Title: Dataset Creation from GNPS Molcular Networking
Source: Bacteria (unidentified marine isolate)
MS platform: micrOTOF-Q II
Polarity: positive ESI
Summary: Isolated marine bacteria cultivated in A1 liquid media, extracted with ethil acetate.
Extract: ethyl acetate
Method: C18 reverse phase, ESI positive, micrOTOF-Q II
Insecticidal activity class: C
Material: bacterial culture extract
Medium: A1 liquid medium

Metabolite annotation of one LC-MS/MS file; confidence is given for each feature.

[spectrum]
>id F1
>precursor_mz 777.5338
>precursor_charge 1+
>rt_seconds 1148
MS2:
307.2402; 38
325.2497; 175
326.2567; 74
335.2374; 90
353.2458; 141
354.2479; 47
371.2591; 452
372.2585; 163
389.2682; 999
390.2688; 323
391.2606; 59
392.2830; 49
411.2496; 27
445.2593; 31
Composition C48H73O8+; not identified further. Likely class: Steroids and steroid derivatives.
Peak assignments: 391.2606: C27H35O2+ | 389.2682: C24H37O4+ | 371.2591: C24H35O3+ | 353.2458: C24H33O2+ | 325.2497: C23H33O+

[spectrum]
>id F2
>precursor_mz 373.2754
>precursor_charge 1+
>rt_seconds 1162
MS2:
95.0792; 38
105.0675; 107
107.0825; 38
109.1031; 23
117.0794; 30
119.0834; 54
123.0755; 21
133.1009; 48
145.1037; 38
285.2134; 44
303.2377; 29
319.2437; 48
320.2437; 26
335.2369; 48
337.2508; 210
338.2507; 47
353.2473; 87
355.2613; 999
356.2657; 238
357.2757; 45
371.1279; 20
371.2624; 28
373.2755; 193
Composition C24H37O3+; not identified further. Likely class: Steroids and steroid derivatives.
Peak assignments: 373.2755: C24H37O3+ (precursor) | 355.2613: C24H35O2+ loss of H2O | 337.2508: C24H33O+ loss of 2 H2O | 319.2437: C24H31+ loss of 3 H2O | 133.1009: C10H13+ | 119.0834: C9H11+ | 105.0675: C8H9+

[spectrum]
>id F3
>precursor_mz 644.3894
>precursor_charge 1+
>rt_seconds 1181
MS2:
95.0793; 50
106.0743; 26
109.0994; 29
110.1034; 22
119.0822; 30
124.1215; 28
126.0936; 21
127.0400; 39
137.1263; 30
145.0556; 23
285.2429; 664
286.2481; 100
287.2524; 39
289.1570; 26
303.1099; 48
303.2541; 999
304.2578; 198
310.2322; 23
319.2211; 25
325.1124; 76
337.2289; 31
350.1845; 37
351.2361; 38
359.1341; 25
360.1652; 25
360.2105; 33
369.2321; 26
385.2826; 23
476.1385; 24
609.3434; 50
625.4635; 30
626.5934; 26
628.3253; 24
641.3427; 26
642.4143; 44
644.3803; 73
Composition C29H58NO14+; not identified further.
Peak assignments: 644.3803: C29H58NO14+ (precursor) | 609.3434: C29H53O13+ loss of H2O + NH3 | 325.1124: C12H21O10+ | 285.2429: C17H33O3+

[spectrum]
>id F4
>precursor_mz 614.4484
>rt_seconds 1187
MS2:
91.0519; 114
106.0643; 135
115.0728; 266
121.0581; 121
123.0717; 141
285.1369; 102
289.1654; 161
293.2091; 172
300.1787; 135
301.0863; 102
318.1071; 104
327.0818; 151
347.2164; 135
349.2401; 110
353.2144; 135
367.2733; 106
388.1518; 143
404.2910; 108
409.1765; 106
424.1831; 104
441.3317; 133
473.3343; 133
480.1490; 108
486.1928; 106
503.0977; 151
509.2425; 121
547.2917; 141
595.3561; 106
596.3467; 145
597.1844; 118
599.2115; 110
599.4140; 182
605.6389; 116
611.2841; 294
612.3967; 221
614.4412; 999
Not annotated.

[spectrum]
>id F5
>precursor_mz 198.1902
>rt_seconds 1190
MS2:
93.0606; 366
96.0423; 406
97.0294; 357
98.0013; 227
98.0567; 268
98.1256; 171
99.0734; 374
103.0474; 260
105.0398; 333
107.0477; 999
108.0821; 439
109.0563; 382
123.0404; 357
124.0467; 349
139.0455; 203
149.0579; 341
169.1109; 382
No confident match or formula.
